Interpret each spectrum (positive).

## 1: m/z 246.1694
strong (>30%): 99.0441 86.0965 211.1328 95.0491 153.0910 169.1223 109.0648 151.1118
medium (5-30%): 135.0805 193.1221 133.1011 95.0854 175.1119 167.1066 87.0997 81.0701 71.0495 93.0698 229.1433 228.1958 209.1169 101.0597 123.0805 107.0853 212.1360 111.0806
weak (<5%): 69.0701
Ion formula C12H24NO4+; adduct and structure open. (p = 1.00). RT 1.9 min.
Fragment ions: 229.1433: C12H21O4+ (loss of NH3) | 211.1328: C12H19O3+ (loss of H2O + NH3) | 193.1221: C12H17O2+ (loss of 2 H2O + NH3) | 175.1119: C12H15O+ (loss of H9NO3) | 169.1223: C10H17O2+ (loss of C2H7NO2) | 167.1066: C10H15O2+ (loss of C2H9NO2) | 153.0910: C9H13O2+ (loss of C3H11NO2) | 151.1118: C10H15O+ (loss of C2H9NO3) | 135.0805: C9H11O+ (loss of C3H13NO3) | 123.0805: C8H11O+ (loss of C4H13NO3) | 111.0806: C7H11O+ (loss of C5H13NO3) | 109.0648: C7H9O+ (loss of C5H15NO3) | 107.0853: C8H11+ (loss of C4H13NO4) | 101.0597: C5H9O2+ (loss of C7H15NO2) | 99.0441: C5H7O2+ (loss of C7H17NO2) | 95.0854: C7H11+ (loss of C5H13NO4) | 95.0491: C6H7O+ (loss of C6H17NO3) | 93.0698: C7H9+ (loss of C5H15NO4) | 81.0701: C6H9+ (loss of C6H15NO4) | 71.0495: C4H7O+ (loss of C8H17NO3) | 69.0701: C5H9+ (loss of C7H15NO4)

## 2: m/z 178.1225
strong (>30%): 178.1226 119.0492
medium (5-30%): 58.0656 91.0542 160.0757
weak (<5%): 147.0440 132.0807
Ion formula C11H16NO+; adduct and structure open. (p = 1.00). RT 1.6 min.
Fragment ions: 178.1226: C11H16NO+ (precursor) | 132.0807: C9H10N+ (loss of C2H6O) | 119.0492: C8H7O+ (loss of C3H9N) | 91.0542: C7H7+ (loss of C4H9NO) | 58.0656: C3H8N+ (loss of C8H8O)
Possible structures for C11H16NO [M]+ (probability): (2-formylphenyl)methyl-trimethylazanium, C[N+](C)(C)Cc1ccccc1C=O, p=16% | trimethyl(phenacyl)azanium, C[N+](C)(C)CC(=O)c1ccccc1, p=9% | (3-formylphenyl)methyl-trimethylazanium, C[N+](C)(C)Cc1cccc(C=O)c1, p=6% | not listed, p=69%

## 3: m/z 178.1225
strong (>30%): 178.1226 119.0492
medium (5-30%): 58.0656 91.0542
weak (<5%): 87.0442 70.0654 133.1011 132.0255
Ion formula C11H16NO+; adduct and structure open. (p = 1.00). RT 2.1 min.
Fragment ions: 178.1226: C11H16NO+ (precursor) | 119.0492: C8H7O+ (loss of C3H9N) | 91.0542: C7H7+ (loss of C4H9NO) | 70.0654: C4H8N+ (loss of C7H8O) | 58.0656: C3H8N+ (loss of C8H8O)
Possible structures for C11H16NO [M]+ (probability): (2-formylphenyl)methyl-trimethylazanium, C[N+](C)(C)Cc1ccccc1C=O, p=16% | trimethyl(phenacyl)azanium, C[N+](C)(C)CC(=O)c1ccccc1, p=9% | (3-formylphenyl)methyl-trimethylazanium, C[N+](C)(C)Cc1cccc(C=O)c1, p=6% | not listed, p=69%

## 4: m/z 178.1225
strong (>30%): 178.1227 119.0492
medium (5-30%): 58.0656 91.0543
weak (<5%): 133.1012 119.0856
Ion formula C11H16NO+; adduct and structure open. (p = 1.00). RT 2.0 min.
Fragment ions: 178.1227: C11H16NO+ (precursor) | 119.0856: C9H11+ (loss of C2H5NO) | 119.0492: C8H7O+ (loss of C3H9N) | 91.0543: C7H7+ (loss of C4H9NO) | 58.0656: C3H8N+ (loss of C8H8O)
Possible structures for C11H16NO [M]+ (probability): (2-formylphenyl)methyl-trimethylazanium, C[N+](C)(C)Cc1ccccc1C=O, p=16% | trimethyl(phenacyl)azanium, C[N+](C)(C)CC(=O)c1ccccc1, p=9% | (3-formylphenyl)methyl-trimethylazanium, C[N+](C)(C)Cc1cccc(C=O)c1, p=6% | not listed, p=69%

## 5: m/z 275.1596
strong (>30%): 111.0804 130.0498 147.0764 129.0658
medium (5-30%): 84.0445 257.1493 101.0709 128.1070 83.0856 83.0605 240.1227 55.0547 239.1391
C12H23N2O5+; most likely C12H22N2O5 as [M+H]+. No structure assigned. (p = 0.99). RT 1.5 min.
Fragment ions: 257.1493: C12H21N2O4+ (loss of H2O) | 240.1227: C12H18NO4+ (loss of H2O + NH3) | 239.1391: C12H19N2O3+ (loss of 2 H2O) | 147.0764: C5H11N2O3+ (loss of C7H12O2) | 130.0498: C5H8NO3+ (loss of C7H15NO2) | 129.0658: C5H9N2O2+ (loss of C7H14O3) | 128.1070: C7H14NO+ (loss of C5H9NO4) | 111.0804: C7H11O+ (loss of C5H12N2O4) | 101.0709: C4H9N2O+ (loss of C8H14O4) | 84.0445: C4H6NO+ (loss of C8H17NO4) | 83.0856: C6H11+ (loss of C6H12N2O5) | 83.0605: C4H7N2+ (loss of C8H16O5) | 55.0547: C4H7+
Possible structures for C12H22N2O5 [M+H]+ (probability): N(2)-(3-hydroxy-3-methylhexanoyl)-glutamine, CCCC(C)(O)CC(=O)NC(CCC(N)=O)C(=O)O, p=30% | 5-amino-2-(3-hydroxyheptanoylamino)-5-oxopentanoic acid, CCCCC(O)CC(=O)NC(CCC(N)=O)C(=O)O (in silico), p=3% | not listed, p=67%

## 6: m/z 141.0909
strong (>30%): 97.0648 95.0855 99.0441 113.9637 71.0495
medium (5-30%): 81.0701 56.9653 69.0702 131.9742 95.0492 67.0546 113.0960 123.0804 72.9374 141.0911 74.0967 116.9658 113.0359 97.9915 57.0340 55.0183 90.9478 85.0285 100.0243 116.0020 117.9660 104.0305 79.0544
Ion formula C8H13O2+; adduct and structure open. (p = 0.99). RT 1.8 min.
Fragment ions: 141.0911: C8H13O2+ (precursor) | 123.0804: C8H11O+ (loss of H2O) | 113.0960: C7H13O+ (loss of CO) | 99.0441: C5H7O2+ (loss of C3H6) | 97.0648: C6H9O+ (loss of C2H4O) | 95.0855: C7H11+ (loss of CH2O2) | 95.0492: C6H7O+ (loss of C2H6O) | 85.0285: C4H5O2+ (loss of C4H8) | 81.0701: C6H9+ (loss of C2H4O2) | 79.0544: C6H7+ (loss of C2H6O2) | 71.0495: C4H7O+ (loss of C4H6O) | 69.0702: C5H9+ (loss of C3H4O2) | 67.0546: C5H7+ (loss of C3H6O2) | 57.0340: C3H5O+ (loss of C5H8O) | 55.0183: C3H3O+ (loss of C5H10O)

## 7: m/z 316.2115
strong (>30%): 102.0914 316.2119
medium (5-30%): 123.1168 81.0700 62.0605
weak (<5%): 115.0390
C16H30NO5+; most likely C16H29NO5 as [M+H]+. No structure assigned. (p = 0.91). RT 1.6 min.
Fragment ions: 316.2119: C16H30NO5+ (precursor) | 123.1168: C9H15+ (loss of C7H15NO5) | 115.0390: C5H7O3+ | 102.0914: C5H12NO+ | 81.0700: C6H9+ | 62.0605: C2H8NO+
Possible structures for C16H29NO5 [M+H]+ (probability): COC(=O)CCC(=O)OCCN1C(C)(C)CC(O)CC1(C)C, p=11% | CC1(C)CC(OC(=O)CCCC(=O)O)CC(C)(C)N1CCO (in silico), p=3% | COC(=O)CCC(=O)OC1CC(C)(C)N(CCO)C(C)(C)C1 (in silico), p=3% | not listed, p=83%

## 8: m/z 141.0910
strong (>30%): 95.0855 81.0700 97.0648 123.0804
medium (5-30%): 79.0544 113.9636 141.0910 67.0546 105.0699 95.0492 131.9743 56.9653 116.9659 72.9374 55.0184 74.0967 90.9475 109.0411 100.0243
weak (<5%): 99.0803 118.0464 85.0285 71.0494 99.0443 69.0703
Ion formula C8H13O2+; adduct and structure open. (p = 1.00). RT 2.0 min.
Fragment ions: 141.0910: C8H13O2+ (precursor) | 123.0804: C8H11O+ (loss of H2O) | 105.0699: C8H9+ (loss of 2 H2O) | 99.0803: C6H11O+ (loss of C2H2O) | 99.0443: C5H7O2+ (loss of C3H6) | 97.0648: C6H9O+ (loss of C2H4O) | 95.0855: C7H11+ (loss of CH2O2) | 95.0492: C6H7O+ (loss of C2H6O) | 85.0285: C4H5O2+ (loss of C4H8) | 81.0700: C6H9+ (loss of C2H4O2) | 79.0544: C6H7+ (loss of C2H6O2) | 71.0494: C4H7O+ (loss of C4H6O) | 69.0703: C5H9+ (loss of C3H4O2) | 67.0546: C5H7+ (loss of C3H6O2) | 55.0184: C3H3O+ (loss of C5H10O)

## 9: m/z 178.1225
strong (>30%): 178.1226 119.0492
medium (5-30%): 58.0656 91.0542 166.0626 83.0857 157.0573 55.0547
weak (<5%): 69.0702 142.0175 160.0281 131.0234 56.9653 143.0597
Ion formula C11H16NO+; adduct and structure open. (p = 1.00). RT 1.4 min.
Fragment ions: 178.1226: C11H16NO+ (precursor) | 119.0492: C8H7O+ (loss of C3H9N) | 91.0542: C7H7+ (loss of C4H9NO) | 83.0857: C6H11+ (loss of C5H5NO) | 69.0702: C5H9+ (loss of C6H7NO) | 58.0656: C3H8N+ (loss of C8H8O) | 55.0547: C4H7+ (loss of C7H9NO)
Possible structures for C11H16NO [M]+ (probability): (3-formylphenyl)methyl-trimethylazanium, C[N+](C)(C)Cc1cccc(C=O)c1, p=29% | (2-formylphenyl)methyl-trimethylazanium, C[N+](C)(C)Cc1ccccc1C=O, p=27% | trimethyl(phenacyl)azanium, C[N+](C)(C)CC(=O)c1ccccc1, p=16% | (4-formylphenyl)methyl-trimethylazanium, C[N+](C)(C)Cc1ccc(C=O)cc1, p=4% | not listed, p=24%

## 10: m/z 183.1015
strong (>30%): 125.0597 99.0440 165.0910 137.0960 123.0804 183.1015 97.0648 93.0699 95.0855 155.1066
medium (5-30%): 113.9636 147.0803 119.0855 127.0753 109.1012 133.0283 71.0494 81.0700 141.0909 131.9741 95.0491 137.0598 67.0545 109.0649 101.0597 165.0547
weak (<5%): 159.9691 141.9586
Ion formula C10H15O3+; adduct and structure open. (p = 1.00). RT 1.5 min.
Fragment ions: 183.1015: C10H15O3+ (precursor) | 165.0910: C10H13O2+ (loss of H2O) | 155.1066: C9H15O2+ (loss of CO) | 147.0803: C10H11O+ (loss of 2 H2O) | 141.0909: C8H13O2+ (loss of C2H2O) | 137.0960: C9H13O+ (loss of CH2O2) | 137.0598: C8H9O2+ (loss of C2H6O) | 127.0753: C7H11O2+ (loss of C3H4O) | 125.0597: C7H9O2+ (loss of C3H6O) | 123.0804: C8H11O+ (loss of C2H4O2) | 119.0855: C9H11+ (loss of CH2O2 + H2O) | 109.1012: C8H13+ (loss of C2H2O3) | 109.0649: C7H9O+ (loss of C3H6O2) | 101.0597: C5H9O2+ (loss of C5H6O) | 99.0440: C5H7O2+ (loss of C5H8O) | 97.0648: C6H9O+ (loss of C4H6O2) | 95.0855: C7H11+ (loss of C3H4O3) | 95.0491: C6H7O+ (loss of C4H8O2) | 93.0699: C7H9+ (loss of C3H6O3) | 81.0700: C6H9+ (loss of C4H6O3) | 71.0494: C4H7O+ (loss of C6H8O2) | 67.0545: C5H7+ (loss of C5H8O3)

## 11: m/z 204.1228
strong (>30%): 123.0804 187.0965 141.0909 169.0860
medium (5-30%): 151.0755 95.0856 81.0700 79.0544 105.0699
Ion formula C9H18NO4+; adduct and structure open. (p = 1.00). RT 2.0 min.
Fragment ions: 187.0965: C9H15O4+ (loss of NH3) | 169.0860: C9H13O3+ (loss of H2O + NH3) | 151.0755: C9H11O2+ (loss of 2 H2O + NH3) | 141.0909: C8H13O2+ (loss of CH5NO2) | 123.0804: C8H11O+ (loss of CH7NO3) | 105.0699: C8H9+ (loss of CH9NO4) | 95.0856: C7H11+ (loss of C2H7NO4) | 81.0700: C6H9+ (loss of C3H9NO4) | 79.0544: C6H7+ (loss of C3H11NO4)

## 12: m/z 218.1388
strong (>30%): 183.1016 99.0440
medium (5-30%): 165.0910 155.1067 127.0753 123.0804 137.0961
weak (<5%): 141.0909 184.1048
C10H20NO4+; most likely C10H16O4 as [M+NH4]+. No structure assigned. (p = 0.99). RT 1.5 min.
Fragment ions: 183.1016: C10H15O3+ (loss of H2O + NH3) | 165.0910: C10H13O2+ (loss of 2 H2O + NH3) | 155.1067: C9H15O2+ (loss of CH5NO2) | 141.0909: C8H13O2+ (loss of C2H7NO2) | 137.0961: C9H13O+ (loss of CH7NO3) | 127.0753: C7H11O2+ (loss of C3H9NO2) | 123.0804: C8H11O+ (loss of C2H9NO3) | 99.0440: C5H7O2+ (loss of C5H13NO2)
Possible structures for C10H16O4 [M+NH4]+ (probability): 6,9-dioxo-decanoic acid, CC(=O)CCC(=O)CCCCC(=O)O, p=18% | not listed, p=82%

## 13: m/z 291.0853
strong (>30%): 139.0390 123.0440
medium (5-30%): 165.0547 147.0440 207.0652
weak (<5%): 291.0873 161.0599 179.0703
epicatechin, C15H14O6, [M+H]+, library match (level 2). SMILES Oc1cc(O)c2c(c1)OC(c1ccc(O)c(O)c1)C(O)C2 The isomer 3`,4,4`,5,7-Pentahydroxyflavan (Oc1cc(O)c2c(c1)OC(c1ccc(O)c(O)c1)CC2O) fits about as well. RT 1.5 min.
Fragment ions: 291.0873: C15H15O6+ (precursor) | 207.0652: C11H11O4+ (loss of C4H4O2) | 179.0703: C10H11O3+ (loss of C5H4O3) | 165.0547: C9H9O3+ (loss of C6H6O3) | 161.0599: C10H9O2+ (loss of C5H6O4) | 147.0440: C9H7O2+ (loss of C6H8O4) | 139.0390: C7H7O3+ (loss of C8H8O3) | 123.0440: C7H7O2+ (loss of C8H8O4)

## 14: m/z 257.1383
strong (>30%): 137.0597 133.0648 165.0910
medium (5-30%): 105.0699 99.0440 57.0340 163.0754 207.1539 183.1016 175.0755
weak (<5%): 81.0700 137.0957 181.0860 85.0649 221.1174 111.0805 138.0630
Ion formula C13H21O5+; adduct and structure open. (p = 1.00). RT 2.0 min.
Fragment ions: 221.1174: C13H17O3+ (loss of 2 H2O) | 183.1016: C10H15O3+ (loss of C3H6O2) | 181.0860: C10H13O3+ (loss of C3H8O2) | 175.0755: C11H11O2+ (loss of C2H10O3) | 165.0910: C10H13O2+ (loss of C3H8O3) | 163.0754: C10H11O2+ (loss of C3H10O3) | 137.0957: C9H13O+ (loss of C4H8O4) | 137.0597: C8H9O2+ (loss of C5H12O3) | 133.0648: C9H9O+ (loss of C4H12O4) | 111.0805: C7H11O+ (loss of C6H10O4) | 105.0699: C8H9+ (loss of C5H12O5) | 99.0440: C5H7O2+ (loss of C8H14O3) | 85.0649: C5H9O+ (loss of C8H12O4) | 81.0700: C6H9+ (loss of C7H12O5) | 57.0340: C3H5O+

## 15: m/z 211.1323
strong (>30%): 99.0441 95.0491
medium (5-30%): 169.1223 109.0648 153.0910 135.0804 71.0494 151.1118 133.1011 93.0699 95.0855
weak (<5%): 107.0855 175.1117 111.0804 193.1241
Ion formula C12H19O3+; adduct and structure open. (p = 1.00). RT 2.0 min.
Fragment ions: 175.1117: C12H15O+ (loss of 2 H2O) | 169.1223: C10H17O2+ (loss of C2H2O) | 153.0910: C9H13O2+ (loss of C3H6O) | 151.1118: C10H15O+ (loss of C2H4O2) | 135.0804: C9H11O+ (loss of C3H8O2) | 111.0804: C7H11O+ (loss of C5H8O2) | 109.0648: C7H9O+ (loss of C5H10O2) | 107.0855: C8H11+ (loss of C4H8O3) | 99.0441: C5H7O2+ (loss of C7H12O) | 95.0855: C7H11+ (loss of C5H8O3) | 95.0491: C6H7O+ (loss of C6H12O2) | 93.0699: C7H9+ (loss of C5H10O3) | 71.0494: C4H7O+ (loss of C8H12O2)

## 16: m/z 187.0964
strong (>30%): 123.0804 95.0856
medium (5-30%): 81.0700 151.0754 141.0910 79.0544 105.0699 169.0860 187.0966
Ion formula C9H15O4+; adduct and structure open. (p = 1.00). RT 2.1 min.
Fragment ions: 187.0966: C9H15O4+ (precursor) | 169.0860: C9H13O3+ (loss of H2O) | 151.0754: C9H11O2+ (loss of 2 H2O) | 141.0910: C8H13O2+ (loss of CH2O2) | 123.0804: C8H11O+ (loss of CH2O2 + H2O) | 105.0699: C8H9+ (loss of CH6O4) | 95.0856: C7H11+ (loss of C2H4O4) | 81.0700: C6H9+ (loss of C3H6O4) | 79.0544: C6H7+ (loss of C3H8O4)

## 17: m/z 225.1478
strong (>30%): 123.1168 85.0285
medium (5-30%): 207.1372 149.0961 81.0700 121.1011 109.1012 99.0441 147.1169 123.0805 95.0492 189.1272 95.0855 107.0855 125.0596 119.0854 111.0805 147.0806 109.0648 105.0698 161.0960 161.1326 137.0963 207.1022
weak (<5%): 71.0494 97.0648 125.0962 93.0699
Ion formula C13H21O3+; adduct and structure open. (p = 1.00). RT 1.9 min.
Fragment ions: 207.1372: C13H19O2+ (loss of H2O) | 189.1272: C13H17O+ (loss of 2 H2O) | 161.1326: C12H17+ (loss of CH2O2 + H2O) | 161.0960: C11H13O+ (loss of C2H8O2) | 149.0961: C10H13O+ (loss of C3H8O2) | 147.1169: C11H15+ (loss of C2H6O3) | 147.0806: C10H11O+ (loss of C3H10O2) | 137.0963: C9H13O+ (loss of C4H8O2) | 125.0596: C7H9O2+ (loss of C6H12O) | 123.1168: C9H15+ (loss of C4H6O3) | 123.0805: C8H11O+ (loss of C5H10O2) | 119.0854: C9H11+ (loss of C4H10O3) | 111.0805: C7H11O+ (loss of C6H10O2) | 109.1012: C8H13+ (loss of C5H8O3) | 109.0648: C7H9O+ (loss of C6H12O2) | 107.0855: C8H11+ (loss of C5H10O3) | 105.0698: C8H9+ (loss of C5H12O3) | 99.0441: C5H7O2+ (loss of C8H14O) | 97.0648: C6H9O+ (loss of C7H12O2) | 95.0855: C7H11+ (loss of C6H10O3) | 95.0492: C6H7O+ (loss of C7H14O2) | 93.0699: C7H9+ (loss of C6H12O3) | 85.0285: C4H5O2+ (loss of C9H16O) | 81.0700: C6H9+ (loss of C7H12O3) | 71.0494: C4H7O+ (loss of C9H14O2)

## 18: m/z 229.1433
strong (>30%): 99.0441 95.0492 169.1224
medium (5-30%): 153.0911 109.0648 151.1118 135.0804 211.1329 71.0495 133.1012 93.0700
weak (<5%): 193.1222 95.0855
C12H21O4+; most likely C12H20O4 as [M+H]+. No structure assigned. (p = 0.97). RT 1.9 min.
Fragment ions: 211.1329: C12H19O3+ (loss of H2O) | 193.1222: C12H17O2+ (loss of 2 H2O) | 169.1224: C10H17O2+ (loss of C2H4O2) | 153.0911: C9H13O2+ (loss of C3H8O2) | 151.1118: C10H15O+ (loss of C2H6O3) | 135.0804: C9H11O+ (loss of C3H10O3) | 109.0648: C7H9O+ (loss of C5H12O3) | 99.0441: C5H7O2+ (loss of C7H14O2) | 95.0855: C7H11+ (loss of C5H10O4) | 95.0492: C6H7O+ (loss of C6H14O3) | 93.0700: C7H9+ (loss of C5H12O4) | 71.0495: C4H7O+ (loss of C8H14O3)

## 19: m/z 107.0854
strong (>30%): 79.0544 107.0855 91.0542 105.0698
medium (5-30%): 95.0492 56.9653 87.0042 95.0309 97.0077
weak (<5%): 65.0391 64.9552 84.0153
Ion formula C8H11+; adduct and structure open. May be an in-source fragment. (p = 1.00). RT 1.4 min.
Fragment ions: 107.0855: C8H11+ (precursor) | 91.0542: C7H7+ (loss of CH4) | 79.0544: C6H7+ (loss of C2H4) | 65.0391: C5H5+ (loss of C3H6)

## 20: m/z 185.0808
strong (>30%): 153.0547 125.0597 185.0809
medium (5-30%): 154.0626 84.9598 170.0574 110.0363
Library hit: 3,4,5-Trimethoxyphenol; C9H12O4; [M+H]+; COc1cc(O)cc(OC)c1OC. RT 1.8 min.
Fragment ions: 185.0809: C9H13O4+ (precursor) | 154.0626: C8H10O3+• | 153.0547: C8H9O3+ (loss of CH4O) | 125.0597: C7H9O2+ (loss of C2H4O2)

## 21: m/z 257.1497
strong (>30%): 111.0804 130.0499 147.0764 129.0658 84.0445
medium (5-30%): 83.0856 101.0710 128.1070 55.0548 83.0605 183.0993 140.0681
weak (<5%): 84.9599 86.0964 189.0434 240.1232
Ion formula C12H21N2O4+; adduct and structure open. (p = 1.00). RT 1.5 min.
Fragment ions: 240.1232: C12H18NO4+ (loss of NH3) | 147.0764: C5H11N2O3+ (loss of C7H10O) | 130.0499: C5H8NO3+ (loss of C7H13NO) | 129.0658: C5H9N2O2+ (loss of C7H12O2) | 128.1070: C7H14NO+ (loss of C5H7NO3) | 111.0804: C7H11O+ (loss of C5H10N2O3) | 101.0710: C4H9N2O+ (loss of C8H12O3) | 86.0964: C5H12N+ (loss of C7H9NO4) | 84.0445: C4H6NO+ (loss of C8H15NO3) | 83.0856: C6H11+ (loss of C6H10N2O4) | 83.0605: C4H7N2+ (loss of C8H14O4) | 55.0548: C4H7+

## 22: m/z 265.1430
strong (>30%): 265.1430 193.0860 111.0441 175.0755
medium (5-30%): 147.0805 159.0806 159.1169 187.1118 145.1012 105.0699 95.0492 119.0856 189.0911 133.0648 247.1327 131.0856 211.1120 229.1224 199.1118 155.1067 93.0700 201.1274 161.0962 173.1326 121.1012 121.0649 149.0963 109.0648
Ion formula C15H21O4+; adduct and structure open. (p = 1.00). RT 2.1 min.
Fragment ions: 265.1430: C15H21O4+ (precursor) | 247.1327: C15H19O3+ (loss of H2O) | 229.1224: C15H17O2+ (loss of 2 H2O) | 211.1120: C15H15O+ (loss of 3 H2O) | 201.1274: C14H17O+ (loss of CH2O2 + H2O) | 199.1118: C14H15O+ (loss of CH6O3) | 193.0860: C11H13O3+ (loss of C4H8O) | 189.0911: C12H13O2+ (loss of C3H8O2) | 187.1118: C13H15O+ (loss of C2H6O3) | 175.0755: C11H11O2+ (loss of C4H10O2) | 173.1326: C13H17+ (loss of C2H4O4) | 161.0962: C11H13O+ (loss of C4H8O3) | 159.1169: C12H15+ (loss of C3H6O4) | 159.0806: C11H11O+ (loss of C4H10O3) | 155.1067: C9H15O2+ (loss of C6H6O2) | 149.0963: C10H13O+ (loss of C5H8O3) | 147.0805: C10H11O+ (loss of C5H10O3) | 145.1012: C11H13+ (loss of C4H8O4) | 133.0648: C9H9O+ (loss of C6H12O3) | 131.0856: C10H11+ (loss of C5H10O4) | 121.0649: C8H9O+ (loss of C7H12O3) | 119.0856: C9H11+ (loss of C6H10O4) | 111.0441: C6H7O2+ (loss of C9H14O2) | 109.0648: C7H9O+ (loss of C8H12O3) | 105.0699: C8H9+ (loss of C7H12O4) | 95.0492: C6H7O+ (loss of C9H14O3) | 93.0700: C7H9+ (loss of C8H12O4)

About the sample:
Sample origin: Homo sapiens
Instrument: Q Exactive
This injection: clinical group: healthy; method: C18 positive ESI, Q Exactive; extract: ethanol-water (9:1); material: anal region
Study: Amerindians UrbanizationGradient
Keywords: feces, urine, skin, urban
